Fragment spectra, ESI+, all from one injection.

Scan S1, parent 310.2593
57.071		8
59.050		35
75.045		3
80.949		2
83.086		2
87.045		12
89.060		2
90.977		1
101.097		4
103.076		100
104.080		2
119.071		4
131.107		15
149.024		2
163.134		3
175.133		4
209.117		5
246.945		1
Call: Ion C15H36NO5+, likely [M+NH4]+ of C15H32O5; structure open. Likely class: Organooxygen compounds. RT = 7 s.
Candidates for C15H32O5 [M+NH4]+, with the chance of each: 0.19 CCCCOCCOCCOCOCCOCCCC (in silico); 0.81 other
Assigned peaks: 57.071 C4H9+; 59.050 C3H7O+; 87.045 C4H7O2+; 103.076 C5H11O2+; 131.107 C7H15O2+

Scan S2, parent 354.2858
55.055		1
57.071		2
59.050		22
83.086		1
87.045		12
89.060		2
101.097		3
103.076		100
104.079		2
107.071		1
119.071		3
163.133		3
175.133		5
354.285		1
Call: Ion C17H40NO6+, likely [M+NH4]+ of C17H36O6; structure open. Likely class: Organooxygen compounds. RT = 10 s.
Candidates for C17H36O6 [M+NH4]+, with the chance of each: 0.42 CCCCOCCOCCOCOCCOCCOCCCC; 0.58 other
Assigned peaks: 59.050 C3H7O+; 87.045 C4H7O2+; 103.076 C5H11O2+; 175.133 C9H19O3+; 354.285 C17H40NO6+ (precursor)

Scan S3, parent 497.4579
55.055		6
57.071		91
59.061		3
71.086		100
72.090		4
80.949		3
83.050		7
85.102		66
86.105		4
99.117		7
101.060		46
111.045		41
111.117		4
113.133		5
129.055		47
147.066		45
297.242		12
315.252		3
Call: Ion formula C31H61O4+; adduct and structure open. Likely class: Fatty Acyls. RT = 12 s.
Assigned peaks: 55.055 C4H7+; 57.071 C4H9+; 71.086 C5H11+; 83.050 C5H7O+; 85.102 C6H13+; 99.117 C7H15+; 101.060 C5H9O2+; 111.045 C6H7O2+; 113.133 C8H17+; 129.055 C6H9O3+; 147.066 C6H11O4+

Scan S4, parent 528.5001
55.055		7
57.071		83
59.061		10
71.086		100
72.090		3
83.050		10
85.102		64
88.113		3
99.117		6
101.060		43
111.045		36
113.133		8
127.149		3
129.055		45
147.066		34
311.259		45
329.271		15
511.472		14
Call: Ion C32H66NO4+, likely [M+NH4]+ of C32H62O4; structure open. Likely class: Fatty Acyls. RT = 14 s.
Candidates for C32H62O4 [M+NH4]+, with the chance of each: 0.23 bis(11-methyldodecyl) hexanedioate, CC(C)CCCCCCCCCCOC(=O)CCCCC(=O)OCCCCCCCCCCC(C)C; 0.06 ditridecyl hexanedioate, CCCCCCCCCCCCCOC(=O)CCCCC(=O)OCCCCCCCCCCCCC; 0.05 bis(3-butylnonyl) hexanedioate, CCCCCCC(CCCC)CCOC(=O)CCCCC(=O)OCCC(CCCC)CCCCCC; 0.66 other
Assigned peaks: 55.055 C4H7+; 57.071 C4H9+; 71.086 C5H11+; 83.050 C5H7O+; 85.102 C6H13+; 99.117 C7H15+; 101.060 C5H9O2+; 111.045 C6H7O2+; 113.133 C8H17+; 129.055 C6H9O3+; 147.066 C6H11O4+; 329.271 C19H37O4+

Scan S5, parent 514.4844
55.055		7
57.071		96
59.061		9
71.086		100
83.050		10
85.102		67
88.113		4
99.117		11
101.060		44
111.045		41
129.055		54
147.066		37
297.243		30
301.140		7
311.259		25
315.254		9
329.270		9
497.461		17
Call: Ion C31H64NO4+, likely [M+NH4]+ of C31H60O4; structure open. Likely class: Fatty Acyls. RT = 14 s.
Candidates for C31H60O4 [M+NH4]+, with the chance of each: 0.11 1-O-dodecyl 6-O-tridecyl hexanedioate, CCCCCCCCCCCCCOC(=O)CCCCC(=O)OCCCCCCCCCCCC; 0.04 CC(C)CCCCCCCCCCOC(=O)CCCCC(=O)OCCCCCCCCCC(C)C (in silico); 0.85 other
Assigned peaks: 55.055 C4H7+; 57.071 C4H9+; 71.086 C5H11+; 83.050 C5H7O+; 85.102 C6H13+; 99.117 C7H15+; 101.060 C5H9O2+; 111.045 C6H7O2+; 129.055 C6H9O3+; 147.066 C6H11O4+; 315.254 C18H35O4+; 329.270 C19H37O4+; 497.461 C31H61O4+

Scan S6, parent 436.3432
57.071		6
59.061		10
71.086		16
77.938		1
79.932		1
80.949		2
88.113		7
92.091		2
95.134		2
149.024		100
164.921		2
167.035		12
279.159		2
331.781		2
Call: Ion C26H46NO4+, likely [M+NH4]+ of C26H42O4; structure open. Likely class: Benzene and substituted derivatives. RT = 15 s.
Assigned peaks: 57.071 C4H9+; 71.086 C5H11+; 149.024 C8H5O3+; 167.035 C8H7O4+

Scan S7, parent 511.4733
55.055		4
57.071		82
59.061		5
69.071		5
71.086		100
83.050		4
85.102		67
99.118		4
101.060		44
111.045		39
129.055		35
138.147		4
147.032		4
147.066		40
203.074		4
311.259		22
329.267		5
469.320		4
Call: Ion formula C32H63O4+; adduct and structure open. Likely class: Fatty Acyls. RT = 22 s.
Assigned peaks: 55.055 C4H7+; 57.071 C4H9+; 69.071 C5H9+; 71.086 C5H11+; 85.102 C6H13+; 101.060 C5H9O2+; 111.045 C6H7O2+; 129.055 C6H9O3+; 147.066 C6H11O4+; 311.259 C19H35O3+

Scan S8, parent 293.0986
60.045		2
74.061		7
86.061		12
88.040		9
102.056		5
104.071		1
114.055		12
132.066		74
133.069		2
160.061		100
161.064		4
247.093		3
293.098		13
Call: Putatively EDTA (C10H16N2O8, [M+H]+): O=C(O)CN(CCN(CC(=O)O)CC(=O)O)CC(=O)O. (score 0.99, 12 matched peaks). RT = 38 s.
Assigned peaks: 60.045 C2H6NO+; 74.061 C3H8NO+; 86.061 C4H8NO+; 88.040 C3H6NO2+; 102.056 C4H8NO2+; 104.071 C4H10NO2+; 114.055 C5H8NO2+; 132.066 C5H10NO3+; 160.061 C6H10NO4+ from *CCN(CC(=O)O)CC(=O)O; 293.098 C10H17N2O8+ (precursor)

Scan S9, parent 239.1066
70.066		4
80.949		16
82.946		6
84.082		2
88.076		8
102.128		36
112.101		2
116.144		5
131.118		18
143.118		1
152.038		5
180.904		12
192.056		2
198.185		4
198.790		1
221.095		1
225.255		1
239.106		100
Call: Best structure, with high confidence: 4-(2-Hydroxyethyl)-1-piperazineethanesulfonic acid, O=S(=O)(O)CCN1CCN(CCO)CC1 (C8H18N2O4S, [M+H]+). Likely class: Diazinanes. RT = 40 s.
Candidates for C8H18N2O4S [M+H]+, with the chance of each: 0.96 4-(2-Hydroxyethyl)-1-piperazineethanesulfonic acid, O=S(=O)(O)CCN1CCN(CCO)CC1; 0.04 other
Assigned peaks: 70.066 C4H8N+; 84.082 C5H10N+; 88.076 C4H10NO+; 102.128 C6H16N+; 116.144 C7H18N+; 131.118 C6H15N2O+ from *N1CCN(CCO)CC1; 152.038 C4H10NO3S+; 239.106 C8H19N2O4S+ (precursor)

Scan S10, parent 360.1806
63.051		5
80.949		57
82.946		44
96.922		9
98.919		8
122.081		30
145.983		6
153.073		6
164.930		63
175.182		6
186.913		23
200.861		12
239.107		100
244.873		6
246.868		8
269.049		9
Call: Not annotated. RT = 40 s

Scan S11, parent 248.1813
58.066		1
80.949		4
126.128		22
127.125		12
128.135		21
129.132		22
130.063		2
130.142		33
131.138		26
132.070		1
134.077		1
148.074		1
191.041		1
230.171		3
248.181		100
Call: No annotation. RT = 41 s

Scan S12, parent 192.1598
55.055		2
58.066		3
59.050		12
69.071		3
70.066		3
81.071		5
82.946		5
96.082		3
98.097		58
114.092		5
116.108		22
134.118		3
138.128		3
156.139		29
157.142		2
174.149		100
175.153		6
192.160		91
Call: [M+H]+ of Triisopropanolamine (C9H21NO3); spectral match. C(C(C)O)N(CC(C)O)CC(C)O. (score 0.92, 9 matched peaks). RT = 41 s.
Assigned peaks: 59.050 C3H7O+; 81.071 C6H9+; 96.082 C6H10N+; 98.097 C6H12N+; 114.092 C6H12NO+; 116.108 C6H14NO+; 138.128 C9H16N+; 156.139 C9H18NO+; 174.149 C9H20NO2+; 192.160 C9H22NO3+ (precursor)

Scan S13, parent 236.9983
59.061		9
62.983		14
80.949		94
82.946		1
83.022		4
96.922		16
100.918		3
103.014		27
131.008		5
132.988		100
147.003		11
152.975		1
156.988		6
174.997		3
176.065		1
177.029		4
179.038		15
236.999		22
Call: Not annotated. RT = 41 s

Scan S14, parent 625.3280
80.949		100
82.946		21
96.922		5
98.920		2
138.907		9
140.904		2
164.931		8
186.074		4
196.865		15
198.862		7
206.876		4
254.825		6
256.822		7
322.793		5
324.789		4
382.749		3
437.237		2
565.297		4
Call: Unassigned. RT = 42 s

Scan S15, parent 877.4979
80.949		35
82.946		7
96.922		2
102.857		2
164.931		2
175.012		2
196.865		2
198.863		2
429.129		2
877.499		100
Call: Not annotated. RT = 45 s

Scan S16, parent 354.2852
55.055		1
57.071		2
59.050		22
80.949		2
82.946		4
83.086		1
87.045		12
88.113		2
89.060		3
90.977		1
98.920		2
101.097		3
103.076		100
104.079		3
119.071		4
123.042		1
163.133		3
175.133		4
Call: Ion C17H40NO6+, likely [M+NH4]+ of C17H36O6; structure open. Likely class: Organooxygen compounds. RT = 47 s.
Candidates for C17H36O6 [M+NH4]+, with the chance of each: 0.42 CCCCOCCOCCOCOCCOCCOCCCC; 0.58 other
Assigned peaks: 59.050 C3H7O+; 87.045 C4H7O2+; 103.076 C5H11O2+; 119.071 C5H11O3+

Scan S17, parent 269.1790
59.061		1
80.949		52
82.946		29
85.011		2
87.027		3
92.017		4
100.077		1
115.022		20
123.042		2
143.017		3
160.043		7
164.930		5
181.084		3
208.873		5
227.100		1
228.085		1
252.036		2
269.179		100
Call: No annotation. RT = 47 s

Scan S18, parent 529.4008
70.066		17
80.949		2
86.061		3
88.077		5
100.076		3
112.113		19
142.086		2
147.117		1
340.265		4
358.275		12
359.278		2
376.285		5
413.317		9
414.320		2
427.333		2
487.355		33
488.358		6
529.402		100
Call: [M]+ of Rocuronium (C32H53N2O4); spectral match. CC12CCC3C(CCC4CC(O)C(N5CCOCC5)CC43C)C1CC([N+]1(CC=C)CCCC1)C2OC(C)=O. RT = 49 s.
Assigned peaks: 70.066 C4H8N+ pyrrolinium (proline/pyrrolidine immonium); 86.061 C4H8NO+ from *N1CCOCC1; 88.077 C4H10NO+ from *N1CCOCC1; 100.076 C5H10NO+ methylene-morpholinium; 112.113 C7H14N+; 142.086 C7H12NO2+; 147.117 C11H15+; 340.265 C23H34NO+; 358.275 C23H36NO2+; 413.317 C26H41N2O2+; 427.333 C27H43N2O2+; 487.355 C29H47N2O4+; 529.402 C32H53N2O4+ (precursor)

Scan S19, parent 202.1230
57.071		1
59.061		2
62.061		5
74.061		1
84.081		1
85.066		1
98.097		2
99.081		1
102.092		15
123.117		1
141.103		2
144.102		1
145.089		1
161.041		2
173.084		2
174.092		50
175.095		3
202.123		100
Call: Ion C13H16NO+, likely [M+H]+ of C13H15NO; structure open. Likely class: Quinolines and derivatives. RT = 53 s.
Candidates for C13H15NO [M+H]+, with the chance of each: 0.46 6-ethoxy-2,4-dimethylquinoline, CCOc1ccc2nc(C)cc(C)c2c1; 0.54 other
Assigned peaks: 62.061 C2H8NO+; 98.097 C6H12N+; 102.092 C5H12NO+; 174.092 C11H12NO+; 202.123 C13H16NO+ (precursor)

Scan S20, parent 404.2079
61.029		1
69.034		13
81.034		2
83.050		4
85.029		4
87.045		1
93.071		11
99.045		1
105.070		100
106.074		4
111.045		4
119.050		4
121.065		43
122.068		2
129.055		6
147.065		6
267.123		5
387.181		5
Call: Ion C22H30NO6+, likely [M+NH4]+ of C22H26O6; structure open. RT = 53 s.
Candidates for C22H26O6 [M+NH4]+, with the chance of each: 0.47 Cc1ccc(C2OC3COC(c4ccc(C)cc4)OC3C(C(O)CO)O2)cc1; 0.09 Cc1ccc(C2OCC(C(O)C(O)C3COC(c4ccc(C)cc4)O3)O2)cc1; 0.04 Cc1ccccc1C1OC2COC(c3ccccc3C)OC2C(C(O)CO)O1; 0.03 Cc1ccc(C2OCC(C3OC(c4ccc(C)cc4)OC3C(O)CO)O2)cc1; 0.37 other
Assigned peaks: 69.034 C4H5O+; 83.050 C5H7O+; 93.071 C7H9+; 105.070 C8H9+; 121.065 C8H9O+; 129.055 C6H9O3+; 147.065 C6H11O4+; 267.123 C14H19O5+; 387.181 C22H27O6+

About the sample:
Organism: Homo sapiens
Preparation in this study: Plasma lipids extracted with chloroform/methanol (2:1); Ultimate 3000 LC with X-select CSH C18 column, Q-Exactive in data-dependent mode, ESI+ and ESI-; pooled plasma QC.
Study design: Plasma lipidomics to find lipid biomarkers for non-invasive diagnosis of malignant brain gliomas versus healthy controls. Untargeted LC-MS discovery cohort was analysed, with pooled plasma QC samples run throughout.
This injection: material: plasma; extract: chloroform/methanol (2:1); method: positive mode (ESI+)
Study: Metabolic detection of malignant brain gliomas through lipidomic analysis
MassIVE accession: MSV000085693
